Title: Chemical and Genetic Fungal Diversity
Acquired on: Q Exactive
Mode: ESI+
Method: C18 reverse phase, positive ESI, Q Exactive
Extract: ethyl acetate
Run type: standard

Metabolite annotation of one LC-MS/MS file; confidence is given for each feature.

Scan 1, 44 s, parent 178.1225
strong (>30%): 178.1224 [C11H16NO+ precursor] 119.0490 [C8H7O+ (loss of C3H9N)]
medium (5-30%): 161.0594 160.0754 160.0390 155.9748 150.0910 [C9H12NO+ (loss of C2H4)] 135.0440 133.0647 [C9H9O+ (loss of C2H7N)] 105.0698 [C8H9+ (loss of C3H7NO)] 95.0490 [C6H7O+ (loss of C5H9N)] 91.0541 [C7H7+ (loss of C4H9NO)] 58.0653 [C3H8N+]
weak (<5%): 151.0752 147.0436 137.0595 136.0757 [C8H10NO+ (loss of C3H6)] 133.1012 [C10H13+ (loss of CH3NO)] 107.0490 [C7H7O+ (loss of C4H9N)] 88.0215 81.0699 [C6H9+ (loss of C5H7NO)] 79.0542 [C6H7+ (loss of C5H9NO)]
Annotation?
The ion is C11H16NO+. Confidence 0.96.
Ranked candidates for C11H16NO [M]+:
  (2-formylphenyl)methyl-trimethylazanium, C[N+](C)(C)Cc1ccccc1C=O 0.25
  trimethyl(phenacyl)azanium, C[N+](C)(C)CC(=O)c1ccccc1 0.04
  (3-formylphenyl)methyl-trimethylazanium, C[N+](C)(C)Cc1cccc(C=O)c1 0.03
  none of these 0.68

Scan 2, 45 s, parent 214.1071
strong (>30%): 172.0966 [C8H14NO3+ (loss of C2H2O)]
medium (5-30%): 214.1071 [C10H16NO4+ precursor] 149.9403 86.0963 [C5H12N+] 85.0647 [C5H9O+] 57.0701 [C4H9+]
weak (<5%): 196.0965 173.1005 154.0862 131.9297 129.0908 102.0184 95.0854 81.0699
Identity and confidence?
The ion is C10H16NO4+. Confidence 1.00.

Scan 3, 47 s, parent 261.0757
strong (>30%): 261.0755 [C14H13O5+ precursor]
medium (5-30%): 243.0649 [C14H11O4+ (loss of H2O)] 233.0807 [C13H13O4+ (loss of CO)] 219.0648 [C12H11O4+ (loss of C2H2O)] 217.0858 [C13H13O3+ (loss of CO2)] 215.0703 [C13H11O3+ (loss of CH2O2)] 205.0857 [C12H13O3+ (loss of C2O2)] 187.0751 [C12H11O2+ (loss of C2H2O3)] 177.0908 [C11H13O2+ (loss of C3O3)]
weak (<5%): 237.9082 232.0693 216.0178 198.0074 191.0699 [C11H11O3+ (loss of C3H2O2)] 178.0941 161.1324 149.0959 145.1009 [C11H13+] 145.0644 124.0395 90.9765 57.0700
What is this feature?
Likely formula C14H12O5 ([M+H]+, ion C14H13O5+). Confidence 0.72.
Ranked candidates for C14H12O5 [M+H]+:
  COc1cc(O)c2c(=O)oc3c(c2c1)C(=O)CC3C 0.06
  1-deoxyrubralactone, COc1cc(O)c2c(=O)oc3c(c2c1)C(C)CC3=O 0.06
  6-hydroxy-2,3,8-trimethyl-4-oxochromene-5,7-dicarbaldehyde, Cc1oc2c(C)c(C=O)c(O)c(C=O)c2c(=O)c1C 0.04
  none of these 0.84

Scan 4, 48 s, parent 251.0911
strong (>30%): 251.0910 [C13H15O5+ precursor] 233.0810 [C13H13O4+ (loss of H2O)] 205.0857 [C12H13O3+ (loss of CH2O2)] 191.0700 [C11H11O3+ (loss of C2H4O2)] 177.0907 [C11H13O2+ (loss of C2H2O3)] 156.0112 59.0493 [C3H7O+]
medium (5-30%): 233.1534 233.1168 228.9134 200.9185 189.0905 [C12H13O2+ (loss of CH2O3)] 173.1322 173.0593 [C11H9O2+ (loss of C2H6O3)] 135.1166 [C10H15+] 135.0800 [C9H11O+] 121.1006 [C9H13+] 108.0443 107.0854 [C8H11+] 95.0854 [C7H11+] 81.0701 [C6H9+] 57.0701 [C4H9+]
Annotation?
The ion is C13H15O5+. Confidence 0.99.
Ranked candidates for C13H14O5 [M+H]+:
  Citrinin, CC1=C2C(=COC(C)C2C)C(O)=C(C(=O)O)C1=O 0.10
  none of these 0.90

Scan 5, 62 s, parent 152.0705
strong (>30%): 110.0600 [C6H8NO+ (loss of C2H2O)]
medium (5-30%): 152.0702 [C8H10NO2+ precursor] 135.0803 135.0440 [C8H7O2+ (loss of NH3)] 125.0596 [C7H9O2+ (loss of HCN)] 111.9682 111.0803 111.0440 [C6H7O2+ (loss of C2H3N)] 107.0855 107.0491 [C7H7O+ (loss of CH3NO)] 105.0698 95.0490 [C6H7O+ (loss of C2H3NO)] 93.0698 [C7H9+ (loss of CHNO2)] 89.0597 83.0491 [C5H7O+ (loss of C3H3NO)] 81.0699 [C6H9+ (loss of C2HNO2)] 79.0542 [C6H7+ (loss of C2H3NO2)] 67.0543 [C5H7+ (loss of C3H3NO2)]
weak (<5%): 134.0599 [C8H8NO+ (loss of H2O)] 123.0804 109.0647 [C7H9O+ (loss of HNCO)] 95.0854
Best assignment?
The ion is C8H10NO2+. Confidence 1.00.

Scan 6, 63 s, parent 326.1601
strong (>30%): 326.1593 [C16H24NO6+ precursor]
medium (5-30%): 308.1478 [C16H22NO5+ (loss of H2O)] 262.1429 [C15H20NO3+ (loss of CH2O2 + H2O)] 234.1125 [C13H16NO3+ (loss of C3H8O3)] 192.1018 [C11H14NO2+]
weak (<5%): 306.7666 280.1547 [C15H22NO4+ (loss of CH2O2)] 280.1190 264.1580 262.1184 220.0975 [C12H14NO3+] 143.0874 121.1010 [C9H13+] 109.1006 [C8H13+] 108.0268 87.0444 [C4H7O2+] 69.0693 [C5H9+] 62.0601 [C2H8NO+] 57.0702 [C4H9+]
What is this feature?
Best ion formula, uncertain: C16H24NO6+. Confidence 0.60.

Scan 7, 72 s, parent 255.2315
strong (>30%): 255.2323 [C16H31O2+ precursor] 237.2203 [C16H29O+ (loss of H2O)] 219.2098 [C16H27+ (loss of 2 H2O)] 219.1020 195.1378 191.1060 149.1320 139.1114 [C9H15O+] 135.1167 [C10H15+] 123.1165 [C9H15+] 121.1010 [C9H13+] 111.0802 [C7H11O+] 109.1010 [C8H13+] 107.0855 [C8H11+] 97.1012 [C7H13+] 97.0648 [C6H9O+] 95.0854 [C7H11+] 83.0855 [C6H11+] 81.0698 [C6H9+] 71.0855 [C5H11+] 69.0699 [C5H9+] 57.0702 [C4H9+]
Identity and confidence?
The ion is C16H31O2+. Confidence 1.00.

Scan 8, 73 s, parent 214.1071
strong (>30%): 172.0966 [C8H14NO3+ (loss of C2H2O)]
medium (5-30%): 214.1073 [C10H16NO4+ precursor] 149.9403 86.0963 [C5H12N+] 85.0647 [C5H9O+] 57.0701 [C4H9+]
weak (<5%): 196.0965 173.1001 154.0861 144.1019 131.9297 129.0911 102.0186 95.0854 88.0756 81.0698 69.0699
Best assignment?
The ion is C10H16NO4+. Confidence 1.00.

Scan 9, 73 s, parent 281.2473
strong (>30%): 263.2367 [C18H31O+ (loss of H2O)] 258.0914 245.2263 [C18H29+ (loss of 2 H2O)] 175.1477 161.1316 147.1165 [C11H15+] 133.1009 [C10H13+] 111.1166 [C8H15+] 109.1012 [C8H13+] 107.0852 [C8H11+] 97.1011 [C7H13+] 95.0854 [C7H11+] 83.0854 [C6H11+] 81.0698 [C6H9+] 69.0699 [C5H9+] 57.0701 [C4H9+] 55.0545 [C4H7+]
medium (5-30%): 165.1269 [C11H17O+] 149.1326 [C11H17+] 121.1009 [C9H13+] 119.0857 [C9H11+] 93.0698 [C7H9+]
What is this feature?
The ion is C18H33O2+. Class: Fatty Acyls. Confidence 1.00.

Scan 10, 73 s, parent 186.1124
strong (>30%): 102.0913 [C5H12NO+ (loss of C4H4O2)] 102.0549 [C4H8NO2+ (loss of C5H8O)] 85.0283 [C4H5O2+] 57.0701 [C4H9+]
medium (5-30%): 123.1167 123.0803 [C8H11O+ (loss of CH5NO2)] 103.0946 103.0582 95.0855 [C7H11+ (loss of C2H5NO3)] 88.0214 85.0647 [C5H9O+] 81.0698 [C6H9+] 58.0734
weak (<5%): 163.9407 151.0749 141.0907 133.1013 123.9454 86.0317 83.0854 [C6H11+] 67.0543 [C5H7+] 55.9346
Identity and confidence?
The ion is C9H16NO3+. Confidence 0.99.

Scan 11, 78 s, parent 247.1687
strong (>30%): 247.1690 [C16H23O2+ precursor] 229.0844 224.9270 219.0650 205.9277 191.0697 187.1479 [C14H19+ (loss of C2H4O2)] 159.1166 [C12H15+ (loss of C4H8O2)] 145.1010 [C11H13+] 135.1162 [C10H15+] 95.0854 [C7H11+] 81.0697 [C6H9+]
medium (5-30%): 229.1215 207.0991 163.0745 [C10H11O2+ (loss of C6H12)] 124.0867 121.1010 [C9H13+] 119.0850 [C9H11+] 109.1010 [C8H13+] 107.0853 [C8H11+] 105.0698 [C8H9+] 100.1116
Annotation?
The ion is C16H23O2+. Confidence 1.00.

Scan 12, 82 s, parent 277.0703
strong (>30%): 259.0599 [C14H11O5+ (loss of H2O)] 231.0649 [C13H11O4+ (loss of CH2O2)] 203.0701 [C12H11O3+ (loss of C2H2O3)]
medium (5-30%): 277.0706 [C14H13O6+ precursor] 261.0758 253.8796 253.0553 235.1695 233.0806 [C13H13O4+ (loss of CO2)] 232.0685 217.0858 213.9222 205.0857 [C12H13O3+ (loss of C2O3)] 177.0912 [C11H13O2+ (loss of C3O4)] 175.0748 [C11H11O2+] 163.1478 121.1011 107.0854 95.0853 93.0698 [C7H9+] 81.0698 [C6H9+] 57.0701
Which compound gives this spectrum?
Likely formula C14H12O6 ([M+H]+, ion C14H13O6+). Confidence 0.94.
